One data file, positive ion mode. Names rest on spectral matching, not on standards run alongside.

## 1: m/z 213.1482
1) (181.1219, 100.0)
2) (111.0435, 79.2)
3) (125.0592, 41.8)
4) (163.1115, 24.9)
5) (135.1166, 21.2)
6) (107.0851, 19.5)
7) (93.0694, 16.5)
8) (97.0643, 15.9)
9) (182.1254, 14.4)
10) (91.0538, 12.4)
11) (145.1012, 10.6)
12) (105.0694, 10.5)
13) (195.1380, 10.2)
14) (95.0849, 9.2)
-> Composition C12H21O3+; not identified further. Estimated probability 1.00. Eluted at 10.9 min.
Peak formulas, by exact mass: 91.0538 C7H7+ | 93.0694 C7H9+ | 95.0849 C7H11+ | 97.0643 C6H9O+ | 105.0694 C8H9+ | 107.0851 C8H11+ | 111.0435 C6H7O2+ | 125.0592 C7H9O2+ loss of C5H12O | 135.1166 C10H15+ loss of C2H6O3 | 145.1012 C11H13+ loss of CH8O3 | 163.1115 C11H15O+ loss of CH6O2 | 181.1219 C11H17O2+ loss of CH4O | 195.1380 C12H19O2+ loss of H2O

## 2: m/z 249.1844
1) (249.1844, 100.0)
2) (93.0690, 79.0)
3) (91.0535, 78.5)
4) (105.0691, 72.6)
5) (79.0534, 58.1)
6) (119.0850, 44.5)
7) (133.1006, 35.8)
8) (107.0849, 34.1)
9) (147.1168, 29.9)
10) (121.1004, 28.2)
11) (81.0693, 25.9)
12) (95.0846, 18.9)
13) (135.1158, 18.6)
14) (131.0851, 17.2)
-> Composition C16H25O2+; not identified further. Estimated probability 1.00. Eluted at 10.8 min.
Peak formulas, by exact mass: 79.0534 C6H7+ | 81.0693 C6H9+ | 91.0535 C7H7+ | 93.0690 C7H9+ | 95.0846 C7H11+ | 105.0691 C8H9+ | 107.0849 C8H11+ | 119.0850 C9H11+ | 121.1004 C9H13+ | 131.0851 C10H11+ | 133.1006 C10H13+ | 135.1158 C10H15+ | 147.1168 C11H15+ | 249.1844 precursor

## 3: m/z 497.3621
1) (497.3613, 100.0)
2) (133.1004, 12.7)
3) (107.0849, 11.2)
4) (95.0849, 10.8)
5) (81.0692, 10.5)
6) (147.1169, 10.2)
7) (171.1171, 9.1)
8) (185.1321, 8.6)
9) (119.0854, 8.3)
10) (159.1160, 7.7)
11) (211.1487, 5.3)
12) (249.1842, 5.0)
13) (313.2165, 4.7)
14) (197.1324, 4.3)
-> Composition C32H49O4+; not identified further. Class: Prenol lipids. Estimated probability 0.99. Eluted at 10.9 min.
Structure candidates, most likely first: 3-O-Acetyl-16alpha-hydroxytrametenolic acid, CC(=O)OC1CCC2(C)C3=C(CCC2C1(C)C)C1(C)CC(O)C(C(CCC=C(C)C)C(=O)O)C1(C)CC3 as [M+H-H2O]+, p=5% | Poricoic Acid HM, C=C(CCC(C(=O)O)C1C(O)CC2(C)C3=C(CCC12C)C(C)(CCC(=O)OC)C(C(=C)C)CC3)C(C)C as [M+H-H2O]+, p=5% | CC(=O)OC(C1CC(C)C2C(O1)C(O)C1(C)C3CCC4C(C)(C)C(O)CCC45CC35CCC21C)C(C)(C)O as [M+H-2H2O]+, p=4% | something else, p=86%
Peak formulas, by exact mass: 81.0692 C6H9+ | 95.0849 C7H11+ | 107.0849 C8H11+ | 119.0854 C9H11+ | 133.1004 C10H13+ | 147.1169 C11H15+ | 159.1160 C12H15+ | 171.1171 C13H15+ | 185.1321 C14H17+ | 197.1324 C15H17+ | 249.1842 C16H25O2+ | 313.2165 C21H29O2+ | 497.3613 precursor

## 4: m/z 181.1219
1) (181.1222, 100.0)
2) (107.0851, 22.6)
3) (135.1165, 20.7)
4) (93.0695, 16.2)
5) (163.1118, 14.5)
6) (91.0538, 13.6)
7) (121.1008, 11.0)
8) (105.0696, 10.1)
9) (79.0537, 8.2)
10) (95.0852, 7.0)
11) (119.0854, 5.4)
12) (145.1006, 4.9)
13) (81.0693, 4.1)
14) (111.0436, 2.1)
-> [M+H]+ of C11H16O2. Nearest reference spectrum Dihydroactinidiolide, CC1(C)CCCC2(C)OC(=O)C=C12; the fit is partial, so an isomer is as likely. Eluted at 8.4 min.
Peak formulas, by exact mass: 79.0537 C6H7+ | 81.0693 C6H9+ | 91.0538 C7H7+ loss of C4H10O2 | 93.0695 C7H9+ loss of C4H8O2 | 95.0852 C7H11+ loss of C4H6O2 | 105.0696 C8H9+ loss of C3H8O2 | 107.0851 C8H11+ loss of C3H6O2 | 119.0854 C9H11+ loss of C2H6O2 | 121.1008 C9H13+ loss of C2H4O2 | 135.1165 C10H15+ loss of CH2O2 | 145.1006 C11H13+ loss of 2 H2O | 163.1118 C11H15O+ loss of H2O | 181.1222 precursor

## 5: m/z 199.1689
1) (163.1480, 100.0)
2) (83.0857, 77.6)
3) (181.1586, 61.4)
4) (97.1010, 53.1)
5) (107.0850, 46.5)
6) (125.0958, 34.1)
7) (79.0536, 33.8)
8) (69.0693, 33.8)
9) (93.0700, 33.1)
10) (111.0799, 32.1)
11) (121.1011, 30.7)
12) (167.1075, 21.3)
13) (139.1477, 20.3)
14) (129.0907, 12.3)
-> Level 3: C12H22O2 | [M+H]+ | 5-Dodecanolide or isomer | CCCCCCCC1CCCC(=O)O1. Eluted at 10.7 min.
Peak formulas, by exact mass: 69.0693 C5H9+ | 79.0536 C6H7+ | 83.0857 C6H11+ | 93.0700 C7H9+ | 97.1010 C7H13+ | 107.0850 C8H11+ loss of C4H12O2 | 111.0799 C7H11O+ loss of C5H12O | 121.1011 C9H13+ loss of C3H10O2 | 125.0958 C8H13O+ loss of C4H10O | 139.1477 C10H19+ loss of C2H4O2 | 163.1480 C12H19+ loss of 2 H2O | 181.1586 C12H21O+ loss of H2O

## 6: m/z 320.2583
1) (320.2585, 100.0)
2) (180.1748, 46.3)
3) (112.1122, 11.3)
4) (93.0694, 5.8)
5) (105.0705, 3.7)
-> Composition C20H34NO2+; not identified further. Estimated probability 0.99. Eluted at 8.1 min.
Peak formulas, by exact mass: 93.0694 C7H9+ | 105.0705 C8H9+ | 112.1122 C7H14N+ | 180.1748 C12H22N+ | 320.2585 precursor

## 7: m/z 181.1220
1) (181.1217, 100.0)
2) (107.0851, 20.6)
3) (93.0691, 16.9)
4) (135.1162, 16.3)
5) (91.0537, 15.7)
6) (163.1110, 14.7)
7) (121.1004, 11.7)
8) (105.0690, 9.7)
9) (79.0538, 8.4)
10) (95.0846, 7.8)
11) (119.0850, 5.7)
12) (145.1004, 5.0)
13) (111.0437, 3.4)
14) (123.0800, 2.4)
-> Ion C11H17O2+, likely [M+H]+ of C11H16O2; structure open. Estimated probability 0.98. Eluted at 8.7 min.
Peak formulas, by exact mass: 79.0538 C6H7+ | 91.0537 C7H7+ loss of C4H10O2 | 93.0691 C7H9+ loss of C4H8O2 | 95.0846 C7H11+ loss of C4H6O2 | 105.0690 C8H9+ loss of C3H8O2 | 107.0851 C8H11+ loss of C3H6O2 | 111.0437 C6H7O2+ loss of C5H10 | 119.0850 C9H11+ loss of C2H6O2 | 121.1004 C9H13+ loss of C2H4O2 | 123.0800 C8H11O+ loss of C3H6O | 135.1162 C10H15+ loss of CH2O2 | 145.1004 C11H13+ loss of 2 H2O | 163.1110 C11H15O+ loss of H2O | 181.1217 precursor

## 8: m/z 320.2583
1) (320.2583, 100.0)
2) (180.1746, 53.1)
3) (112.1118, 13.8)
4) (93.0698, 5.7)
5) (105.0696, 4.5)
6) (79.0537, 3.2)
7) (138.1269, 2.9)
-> Composition C20H34NO2+; not identified further. Estimated probability 0.99. Eluted at 8.0 min.
Peak formulas, by exact mass: 79.0537 C6H7+ | 93.0698 C7H9+ | 105.0696 C8H9+ | 112.1118 C7H14N+ | 138.1269 C9H16N+ | 180.1746 C12H22N+ | 320.2583 precursor

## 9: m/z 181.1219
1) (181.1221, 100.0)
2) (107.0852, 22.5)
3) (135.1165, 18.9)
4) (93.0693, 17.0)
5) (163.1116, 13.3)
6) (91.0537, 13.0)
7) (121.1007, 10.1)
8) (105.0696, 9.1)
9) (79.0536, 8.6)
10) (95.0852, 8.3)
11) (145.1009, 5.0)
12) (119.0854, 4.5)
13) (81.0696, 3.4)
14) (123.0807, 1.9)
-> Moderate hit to Dihydroactinidiolide, CC1(C)CCCC2(C)OC(=O)C=C12; C11H16O2 as [M+H]+. The formula is firmer than the structure. Eluted at 8.0 min.
Peak formulas, by exact mass: 79.0536 C6H7+ | 81.0696 C6H9+ | 91.0537 C7H7+ loss of C4H10O2 | 93.0693 C7H9+ loss of C4H8O2 | 95.0852 C7H11+ loss of C4H6O2 | 105.0696 C8H9+ loss of C3H8O2 | 107.0852 C8H11+ loss of C3H6O2 | 119.0854 C9H11+ loss of C2H6O2 | 121.1007 C9H13+ loss of C2H4O2 | 123.0807 C8H11O+ loss of C3H6O | 135.1165 C10H15+ loss of CH2O2 | 145.1009 C11H13+ loss of 2 H2O | 163.1116 C11H15O+ loss of H2O | 181.1221 precursor

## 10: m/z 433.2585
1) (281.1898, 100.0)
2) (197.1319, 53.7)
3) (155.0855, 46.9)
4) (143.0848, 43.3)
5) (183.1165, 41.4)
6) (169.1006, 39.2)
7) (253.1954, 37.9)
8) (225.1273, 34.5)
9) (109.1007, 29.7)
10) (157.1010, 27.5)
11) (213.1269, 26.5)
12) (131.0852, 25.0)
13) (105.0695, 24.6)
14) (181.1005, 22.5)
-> Composition C25H37O6+; not identified further. Estimated probability 1.00. Eluted at 10.9 min.
Peak formulas, by exact mass: 105.0695 C8H9+ | 109.1007 C8H13+ | 131.0852 C10H11+ | 143.0848 C11H11+ | 155.0855 C12H11+ | 157.1010 C12H13+ | 169.1006 C13H13+ | 181.1005 C14H13+ | 183.1165 C14H15+ | 197.1319 C15H17+ | 213.1269 C15H17O+ | 225.1273 C16H17O+ | 281.1898 C20H25O+

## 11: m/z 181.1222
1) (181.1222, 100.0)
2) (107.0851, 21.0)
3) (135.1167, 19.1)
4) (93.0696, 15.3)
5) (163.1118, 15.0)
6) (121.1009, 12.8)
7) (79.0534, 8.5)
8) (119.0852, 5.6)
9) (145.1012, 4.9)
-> Tentative: Dihydroactinidiolide (C11H16O2, [M+H]+), CC1(C)CCCC2(C)OC(=O)C=C12, or a close isomer. Eluted at 8.9 min.
Peak formulas, by exact mass: 79.0534 C6H7+ | 93.0696 C7H9+ loss of C4H8O2 | 107.0851 C8H11+ loss of C3H6O2 | 119.0852 C9H11+ loss of C2H6O2 | 121.1009 C9H13+ loss of C2H4O2 | 135.1167 C10H15+ loss of CH2O2 | 145.1012 C11H13+ loss of 2 H2O | 163.1118 C11H15O+ loss of H2O | 181.1222 precursor

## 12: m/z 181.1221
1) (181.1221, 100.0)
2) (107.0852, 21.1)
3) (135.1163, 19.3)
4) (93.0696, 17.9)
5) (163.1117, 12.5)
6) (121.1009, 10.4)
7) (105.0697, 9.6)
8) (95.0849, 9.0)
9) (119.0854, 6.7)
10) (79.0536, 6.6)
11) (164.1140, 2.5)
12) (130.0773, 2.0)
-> [M+H]+ of C11H16O2. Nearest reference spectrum Dihydroactinidiolide, CC1(C)CCCC2(C)OC(=O)C=C12; the fit is partial, so an isomer is as likely. Eluted at 9.0 min.
Peak formulas, by exact mass: 79.0536 C6H7+ | 93.0696 C7H9+ loss of C4H8O2 | 95.0849 C7H11+ loss of C4H6O2 | 105.0697 C8H9+ loss of C3H8O2 | 107.0852 C8H11+ loss of C3H6O2 | 119.0854 C9H11+ loss of C2H6O2 | 121.1009 C9H13+ loss of C2H4O2 | 135.1163 C10H15+ loss of CH2O2 | 163.1117 C11H15O+ loss of H2O | 181.1221 precursor

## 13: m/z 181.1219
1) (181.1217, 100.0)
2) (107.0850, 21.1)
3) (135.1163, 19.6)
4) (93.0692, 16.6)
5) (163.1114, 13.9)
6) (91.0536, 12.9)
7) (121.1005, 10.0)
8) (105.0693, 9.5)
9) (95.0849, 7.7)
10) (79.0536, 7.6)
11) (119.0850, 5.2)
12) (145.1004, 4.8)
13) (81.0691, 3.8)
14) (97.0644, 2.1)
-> Level 3: C11H16O2 | [M+H]+ | Dihydroactinidiolide or isomer | CC1(C)CCCC2(C)OC(=O)C=C12. Class: Organoheterocyclic compounds / Benzofurans. Eluted at 8.0 min.
Peak formulas, by exact mass: 79.0536 C6H7+ | 81.0691 C6H9+ | 91.0536 C7H7+ loss of C4H10O2 | 93.0692 C7H9+ loss of C4H8O2 | 95.0849 C7H11+ loss of C4H6O2 | 97.0644 C6H9O+ loss of C5H8O | 105.0693 C8H9+ loss of C3H8O2 | 107.0850 C8H11+ loss of C3H6O2 | 119.0850 C9H11+ loss of C2H6O2 | 121.1005 C9H13+ loss of C2H4O2 | 135.1163 C10H15+ loss of CH2O2 | 145.1004 C11H13+ loss of 2 H2O | 163.1114 C11H15O+ loss of H2O | 181.1217 precursor

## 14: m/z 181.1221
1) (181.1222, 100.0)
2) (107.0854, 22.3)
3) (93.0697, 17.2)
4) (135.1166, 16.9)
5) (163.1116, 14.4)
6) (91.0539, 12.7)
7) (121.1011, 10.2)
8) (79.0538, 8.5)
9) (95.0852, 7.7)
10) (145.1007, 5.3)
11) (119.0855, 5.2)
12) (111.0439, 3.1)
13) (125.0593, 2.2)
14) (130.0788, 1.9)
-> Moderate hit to Dihydroactinidiolide, CC1(C)CCCC2(C)OC(=O)C=C12; C11H16O2 as [M+H]+. The formula is firmer than the structure. Eluted at 8.7 min.
Peak formulas, by exact mass: 79.0538 C6H7+ | 91.0539 C7H7+ loss of C4H10O2 | 93.0697 C7H9+ loss of C4H8O2 | 95.0852 C7H11+ loss of C4H6O2 | 107.0854 C8H11+ loss of C3H6O2 | 111.0439 C6H7O2+ loss of C5H10 | 119.0855 C9H11+ loss of C2H6O2 | 121.1011 C9H13+ loss of C2H4O2 | 125.0593 C7H9O2+ loss of C4H8 | 135.1166 C10H15+ loss of CH2O2 | 145.1007 C11H13+ loss of 2 H2O | 163.1116 C11H15O+ loss of H2O | 181.1222 precursor

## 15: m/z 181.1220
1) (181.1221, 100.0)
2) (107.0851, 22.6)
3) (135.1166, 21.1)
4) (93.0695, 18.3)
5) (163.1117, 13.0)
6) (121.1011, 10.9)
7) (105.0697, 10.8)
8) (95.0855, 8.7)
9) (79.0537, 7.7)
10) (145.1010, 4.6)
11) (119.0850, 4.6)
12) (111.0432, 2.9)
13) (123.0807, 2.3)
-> [M+H]+ of C11H16O2. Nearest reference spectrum Dihydroactinidiolide, CC1(C)CCCC2(C)OC(=O)C=C12; the fit is partial, so an isomer is as likely. Eluted at 8.7 min.
Peak formulas, by exact mass: 79.0537 C6H7+ | 93.0695 C7H9+ loss of C4H8O2 | 95.0855 C7H11+ loss of C4H6O2 | 105.0697 C8H9+ loss of C3H8O2 | 107.0851 C8H11+ loss of C3H6O2 | 111.0432 C6H7O2+ loss of C5H10 | 119.0850 C9H11+ loss of C2H6O2 | 121.1011 C9H13+ loss of C2H4O2 | 123.0807 C8H11O+ loss of C3H6O | 135.1166 C10H15+ loss of CH2O2 | 145.1010 C11H13+ loss of 2 H2O | 163.1117 C11H15O+ loss of H2O | 181.1221 precursor

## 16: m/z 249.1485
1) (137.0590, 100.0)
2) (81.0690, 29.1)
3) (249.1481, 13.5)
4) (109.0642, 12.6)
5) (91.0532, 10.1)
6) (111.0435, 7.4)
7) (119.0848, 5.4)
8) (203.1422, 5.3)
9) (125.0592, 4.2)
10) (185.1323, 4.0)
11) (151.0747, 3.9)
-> Composition C15H21O3+; not identified further. Estimated probability 1.00. Eluted at 10.2 min.
Peak formulas, by exact mass: 81.0690 C6H9+ | 91.0532 C7H7+ | 109.0642 C7H9O+ | 111.0435 C6H7O2+ | 119.0848 C9H11+ | 125.0592 C7H9O2+ | 137.0590 C8H9O2+ | 185.1323 C14H17+ loss of CH2O2 + H2O | 203.1422 C14H19O+ loss of CH2O2 | 249.1481 precursor

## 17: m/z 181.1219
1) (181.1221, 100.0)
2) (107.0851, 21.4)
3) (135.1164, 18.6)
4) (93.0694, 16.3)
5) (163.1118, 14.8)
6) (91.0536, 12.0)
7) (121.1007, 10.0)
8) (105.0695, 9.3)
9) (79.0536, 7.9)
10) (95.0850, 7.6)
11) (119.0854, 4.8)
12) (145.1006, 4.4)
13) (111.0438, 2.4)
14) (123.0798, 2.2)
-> [M+H]+ of C11H16O2. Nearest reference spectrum Dihydroactinidiolide, CC1(C)CCCC2(C)OC(=O)C=C12; the fit is partial, so an isomer is as likely. Compound class: Benzofurans. Eluted at 8.5 min.
Peak formulas, by exact mass: 79.0536 C6H7+ | 91.0536 C7H7+ loss of C4H10O2 | 93.0694 C7H9+ loss of C4H8O2 | 95.0850 C7H11+ loss of C4H6O2 | 105.0695 C8H9+ loss of C3H8O2 | 107.0851 C8H11+ loss of C3H6O2 | 111.0438 C6H7O2+ loss of C5H10 | 119.0854 C9H11+ loss of C2H6O2 | 121.1007 C9H13+ loss of C2H4O2 | 123.0798 C8H11O+ loss of C3H6O | 135.1164 C10H15+ loss of CH2O2 | 145.1006 C11H13+ loss of 2 H2O | 163.1118 C11H15O+ loss of H2O | 181.1221 precursor

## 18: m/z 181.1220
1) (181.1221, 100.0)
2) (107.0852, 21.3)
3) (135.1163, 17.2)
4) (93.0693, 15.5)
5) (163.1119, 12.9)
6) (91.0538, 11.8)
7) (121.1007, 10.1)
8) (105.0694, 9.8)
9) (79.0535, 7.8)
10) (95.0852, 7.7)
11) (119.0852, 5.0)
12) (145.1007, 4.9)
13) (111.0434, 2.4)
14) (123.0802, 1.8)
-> Level 3: C11H16O2 | [M+H]+ | Dihydroactinidiolide or isomer | CC1(C)CCCC2(C)OC(=O)C=C12. Eluted at 8.5 min.
Peak formulas, by exact mass: 79.0535 C6H7+ | 91.0538 C7H7+ loss of C4H10O2 | 93.0693 C7H9+ loss of C4H8O2 | 95.0852 C7H11+ loss of C4H6O2 | 105.0694 C8H9+ loss of C3H8O2 | 107.0852 C8H11+ loss of C3H6O2 | 119.0852 C9H11+ loss of C2H6O2 | 121.1007 C9H13+ loss of C2H4O2 | 123.0802 C8H11O+ loss of C3H6O | 135.1163 C10H15+ loss of CH2O2 | 145.1007 C11H13+ loss of 2 H2O | 163.1119 C11H15O+ loss of H2O | 181.1221 precursor

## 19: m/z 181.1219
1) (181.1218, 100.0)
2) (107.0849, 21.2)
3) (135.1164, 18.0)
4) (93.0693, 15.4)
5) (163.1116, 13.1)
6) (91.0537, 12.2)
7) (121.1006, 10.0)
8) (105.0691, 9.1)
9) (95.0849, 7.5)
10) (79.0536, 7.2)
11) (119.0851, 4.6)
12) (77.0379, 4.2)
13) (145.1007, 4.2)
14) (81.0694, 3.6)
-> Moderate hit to Dihydroactinidiolide, CC1(C)CCCC2(C)OC(=O)C=C12; C11H16O2 as [M+H]+. The formula is firmer than the structure. Eluted at 8.2 min.
Peak formulas, by exact mass: 77.0379 C6H5+ | 79.0536 C6H7+ | 81.0694 C6H9+ | 91.0537 C7H7+ loss of C4H10O2 | 93.0693 C7H9+ loss of C4H8O2 | 95.0849 C7H11+ loss of C4H6O2 | 105.0691 C8H9+ loss of C3H8O2 | 107.0849 C8H11+ loss of C3H6O2 | 119.0851 C9H11+ loss of C2H6O2 | 121.1006 C9H13+ loss of C2H4O2 | 135.1164 C10H15+ loss of CH2O2 | 145.1007 C11H13+ loss of 2 H2O | 163.1116 C11H15O+ loss of H2O | 181.1218 precursor

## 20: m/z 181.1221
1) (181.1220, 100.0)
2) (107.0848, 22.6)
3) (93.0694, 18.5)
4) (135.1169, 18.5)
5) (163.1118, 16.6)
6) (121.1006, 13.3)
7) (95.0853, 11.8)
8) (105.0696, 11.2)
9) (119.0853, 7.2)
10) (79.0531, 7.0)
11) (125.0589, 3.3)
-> C11H16O2, [M+H]+: Dihydroactinidiolide or an isomer (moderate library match). CC1(C)CCCC2(C)OC(=O)C=C12. Eluted at 9.0 min.
Peak formulas, by exact mass: 79.0531 C6H7+ | 93.0694 C7H9+ loss of C4H8O2 | 95.0853 C7H11+ loss of C4H6O2 | 105.0696 C8H9+ loss of C3H8O2 | 107.0848 C8H11+ loss of C3H6O2 | 119.0853 C9H11+ loss of C2H6O2 | 121.1006 C9H13+ loss of C2H4O2 | 125.0589 C7H9O2+ loss of C4H8 | 135.1169 C10H15+ loss of CH2O2 | 163.1118 C11H15O+ loss of H2O | 181.1220 precursor

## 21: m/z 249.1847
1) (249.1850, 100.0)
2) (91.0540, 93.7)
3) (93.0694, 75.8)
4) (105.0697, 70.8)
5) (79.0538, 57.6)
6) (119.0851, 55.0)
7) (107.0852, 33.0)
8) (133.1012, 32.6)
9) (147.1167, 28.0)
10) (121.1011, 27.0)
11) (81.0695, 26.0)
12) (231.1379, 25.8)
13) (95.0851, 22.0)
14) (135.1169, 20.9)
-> Composition C16H25O2+; not identified further. Estimated probability 1.00. Eluted at 10.8 min.
Peak formulas, by exact mass: 79.0538 C6H7+ | 81.0695 C6H9+ | 91.0540 C7H7+ | 93.0694 C7H9+ | 95.0851 C7H11+ | 105.0697 C8H9+ | 107.0852 C8H11+ | 119.0851 C9H11+ | 121.1011 C9H13+ | 133.1012 C10H13+ | 135.1169 C10H15+ | 147.1167 C11H15+ | 249.1850 precursor

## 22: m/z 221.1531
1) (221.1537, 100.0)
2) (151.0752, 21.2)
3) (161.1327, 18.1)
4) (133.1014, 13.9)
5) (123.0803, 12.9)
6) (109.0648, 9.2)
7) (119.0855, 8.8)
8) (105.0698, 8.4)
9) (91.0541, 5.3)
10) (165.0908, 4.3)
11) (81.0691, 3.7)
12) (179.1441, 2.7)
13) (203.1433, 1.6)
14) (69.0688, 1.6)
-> Composition C14H21O2+; not identified further. Estimated probability 1.00. Eluted at 10.6 min.
Peak formulas, by exact mass: 69.0688 C5H9+ | 81.0691 C6H9+ | 91.0541 C7H7+ | 105.0698 C8H9+ | 109.0648 C7H9O+ | 119.0855 C9H11+ | 123.0803 C8H11O+ loss of C6H10O | 133.1014 C10H13+ loss of C4H8O2 | 151.0752 C9H11O2+ loss of C5H10 | 161.1327 C12H17+ loss of C2H4O2 | 165.0908 C10H13O2+ loss of C4H8 | 203.1433 C14H19O+ loss of H2O | 221.1537 precursor

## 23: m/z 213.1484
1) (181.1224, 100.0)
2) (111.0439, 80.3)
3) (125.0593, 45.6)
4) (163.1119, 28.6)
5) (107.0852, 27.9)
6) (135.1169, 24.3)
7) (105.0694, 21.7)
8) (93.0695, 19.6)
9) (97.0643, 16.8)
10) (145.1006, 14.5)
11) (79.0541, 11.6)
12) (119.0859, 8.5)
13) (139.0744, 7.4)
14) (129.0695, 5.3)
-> Composition C12H21O3+; not identified further. Estimated probability 1.00. Eluted at 10.7 min.
Peak formulas, by exact mass: 79.0541 C6H7+ | 93.0695 C7H9+ | 97.0643 C6H9O+ | 105.0694 C8H9+ | 107.0852 C8H11+ | 111.0439 C6H7O2+ | 119.0859 C9H11+ loss of C3H10O3 | 125.0593 C7H9O2+ loss of C5H12O | 129.0695 C10H9+ loss of C2H12O3 | 135.1169 C10H15+ loss of C2H6O3 | 139.0744 C8H11O2+ loss of C4H10O | 145.1006 C11H13+ loss of CH8O3 | 163.1119 C11H15O+ loss of CH6O2 | 181.1224 C11H17O2+ loss of CH4O

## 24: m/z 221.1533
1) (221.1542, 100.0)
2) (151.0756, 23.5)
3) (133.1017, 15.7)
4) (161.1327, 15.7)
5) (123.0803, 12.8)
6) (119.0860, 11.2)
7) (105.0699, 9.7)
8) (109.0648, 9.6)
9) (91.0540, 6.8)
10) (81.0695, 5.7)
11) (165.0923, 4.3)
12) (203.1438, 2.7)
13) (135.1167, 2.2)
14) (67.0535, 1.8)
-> Composition C14H21O2+; not identified further. Estimated probability 1.00. Eluted at 10.7 min.
Peak formulas, by exact mass: 67.0535 C5H7+ | 81.0695 C6H9+ | 91.0540 C7H7+ | 105.0699 C8H9+ | 109.0648 C7H9O+ | 119.0860 C9H11+ | 123.0803 C8H11O+ loss of C6H10O | 133.1017 C10H13+ loss of C4H8O2 | 135.1167 C10H15+ loss of C4H6O2 | 151.0756 C9H11O2+ loss of C5H10 | 161.1327 C12H17+ loss of C2H4O2 | 221.1542 precursor

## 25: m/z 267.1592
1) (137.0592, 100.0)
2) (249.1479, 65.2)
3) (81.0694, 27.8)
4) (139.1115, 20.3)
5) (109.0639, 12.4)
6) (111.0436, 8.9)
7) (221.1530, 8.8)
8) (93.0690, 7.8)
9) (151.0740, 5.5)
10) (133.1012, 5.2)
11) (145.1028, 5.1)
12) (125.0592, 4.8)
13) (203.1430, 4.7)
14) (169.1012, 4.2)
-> Composition C15H23O4+; not identified further. Estimated probability 1.00. Eluted at 10.2 min.
Peak formulas, by exact mass: 81.0694 C6H9+ | 93.0690 C7H9+ | 109.0639 C7H9O+ | 111.0436 C6H7O2+ | 125.0592 C7H9O2+ | 133.1012 C10H13+ | 137.0592 C8H9O2+ | 139.1115 C9H15O+ | 151.0740 C9H11O2+ | 169.1012 C13H13+ loss of C2H10O4 | 203.1430 C14H19O+ loss of CH2O2 + H2O | 221.1530 C14H21O2+ loss of CH2O2 | 249.1479 C15H21O3+ loss of H2O

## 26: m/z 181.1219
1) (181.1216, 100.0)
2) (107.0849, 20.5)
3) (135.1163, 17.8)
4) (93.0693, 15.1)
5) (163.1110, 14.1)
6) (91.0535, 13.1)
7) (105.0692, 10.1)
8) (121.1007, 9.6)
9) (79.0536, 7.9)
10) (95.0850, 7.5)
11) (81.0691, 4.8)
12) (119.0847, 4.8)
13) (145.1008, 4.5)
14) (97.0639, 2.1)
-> [M+H]+ of C11H16O2. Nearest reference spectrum Dihydroactinidiolide, C1CCC(C)(C)C2=CC(=O)OC12C; the fit is partial, so an isomer is as likely. Eluted at 7.9 min.
Peak formulas, by exact mass: 79.0536 C6H7+ | 81.0691 C6H9+ | 91.0535 C7H7+ loss of C4H10O2 | 93.0693 C7H9+ loss of C4H8O2 | 95.0850 C7H11+ loss of C4H6O2 | 97.0639 C6H9O+ loss of C5H8O | 105.0692 C8H9+ loss of C3H8O2 | 107.0849 C8H11+ loss of C3H6O2 | 119.0847 C9H11+ loss of C2H6O2 | 121.1007 C9H13+ loss of C2H4O2 | 135.1163 C10H15+ loss of CH2O2 | 145.1008 C11H13+ loss of 2 H2O | 163.1110 C11H15O+ loss of H2O | 181.1216 precursor

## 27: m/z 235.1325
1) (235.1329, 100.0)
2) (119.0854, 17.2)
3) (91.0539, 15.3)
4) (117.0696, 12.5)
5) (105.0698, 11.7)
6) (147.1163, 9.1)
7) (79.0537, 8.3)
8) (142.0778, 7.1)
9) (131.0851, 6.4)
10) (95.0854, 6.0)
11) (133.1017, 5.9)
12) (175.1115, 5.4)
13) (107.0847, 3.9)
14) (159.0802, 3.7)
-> Composition C14H19O3+; not identified further. Class: Pyrans. Estimated probability 1.00. Eluted at 10.4 min.
Peak formulas, by exact mass: 79.0537 C6H7+ | 91.0539 C7H7+ | 95.0854 C7H11+ | 105.0698 C8H9+ | 107.0847 C8H11+ | 117.0696 C9H9+ | 119.0854 C9H11+ | 131.0851 C10H11+ | 133.1017 C10H13+ | 142.0778 C11H10+• | 147.1163 C11H15+ loss of C3H4O3 | 159.0802 C11H11O+ loss of C3H8O2 | 175.1115 C12H15O+ loss of C2H4O2 | 235.1329 precursor

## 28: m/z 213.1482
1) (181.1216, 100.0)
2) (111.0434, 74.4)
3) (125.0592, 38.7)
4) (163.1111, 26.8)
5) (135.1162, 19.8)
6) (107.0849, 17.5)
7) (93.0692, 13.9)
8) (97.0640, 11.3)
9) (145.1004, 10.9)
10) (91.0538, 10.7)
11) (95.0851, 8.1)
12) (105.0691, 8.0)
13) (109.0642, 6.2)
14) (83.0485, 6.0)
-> Ion C12H21O3+, likely [M+H]+ of C12H20O3; structure open. Estimated probability 0.93. Eluted at 10.9 min.
Peak formulas, by exact mass: 83.0485 C5H7O+ | 91.0538 C7H7+ | 93.0692 C7H9+ | 95.0851 C7H11+ | 97.0640 C6H9O+ | 105.0691 C8H9+ | 107.0849 C8H11+ | 109.0642 C7H9O+ | 111.0434 C6H7O2+ | 125.0592 C7H9O2+ loss of C5H12O | 135.1162 C10H15+ loss of C2H6O3 | 145.1004 C11H13+ loss of CH8O3 | 163.1111 C11H15O+ loss of CH6O2 | 181.1216 C11H17O2+ loss of CH4O

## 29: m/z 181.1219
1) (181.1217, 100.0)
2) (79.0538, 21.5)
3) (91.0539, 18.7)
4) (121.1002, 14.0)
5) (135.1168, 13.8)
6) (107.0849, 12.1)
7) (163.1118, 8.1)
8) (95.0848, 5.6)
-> Ion C11H17O2+, likely [M+H]+ of C11H16O2; structure open. Estimated probability 0.92. Eluted at 10.5 min.
Peak formulas, by exact mass: 79.0538 C6H7+ | 91.0539 C7H7+ loss of C4H10O2 | 95.0848 C7H11+ loss of C4H6O2 | 107.0849 C8H11+ loss of C3H6O2 | 121.1002 C9H13+ loss of C2H4O2 | 135.1168 C10H15+ loss of CH2O2 | 163.1118 C11H15O+ loss of H2O | 181.1217 precursor

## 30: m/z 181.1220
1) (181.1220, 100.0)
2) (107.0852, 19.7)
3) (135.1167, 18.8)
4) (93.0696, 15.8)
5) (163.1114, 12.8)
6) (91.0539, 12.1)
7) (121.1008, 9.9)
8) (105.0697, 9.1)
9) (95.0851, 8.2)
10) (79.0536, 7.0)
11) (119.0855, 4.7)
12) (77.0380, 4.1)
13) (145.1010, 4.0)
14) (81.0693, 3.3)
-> Level 3: C11H16O2 | [M+H]+ | Dihydroactinidiolide or isomer | CC1(C)CCCC2(C)OC(=O)C=C12. Belongs to Benzofurans. Eluted at 8.2 min.
Peak formulas, by exact mass: 77.0380 C6H5+ | 79.0536 C6H7+ | 81.0693 C6H9+ | 91.0539 C7H7+ loss of C4H10O2 | 93.0696 C7H9+ loss of C4H8O2 | 95.0851 C7H11+ loss of C4H6O2 | 105.0697 C8H9+ loss of C3H8O2 | 107.0852 C8H11+ loss of C3H6O2 | 119.0855 C9H11+ loss of C2H6O2 | 121.1008 C9H13+ loss of C2H4O2 | 135.1167 C10H15+ loss of CH2O2 | 145.1010 C11H13+ loss of 2 H2O | 163.1114 C11H15O+ loss of H2O | 181.1220 precursor

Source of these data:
Source: Dichothrix
Instrument: impact II
Preparation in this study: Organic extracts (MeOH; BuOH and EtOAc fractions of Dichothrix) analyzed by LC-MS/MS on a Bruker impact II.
Sample: extract: ethyl acetate
Title: Sea Urchin Feeding studies
Repository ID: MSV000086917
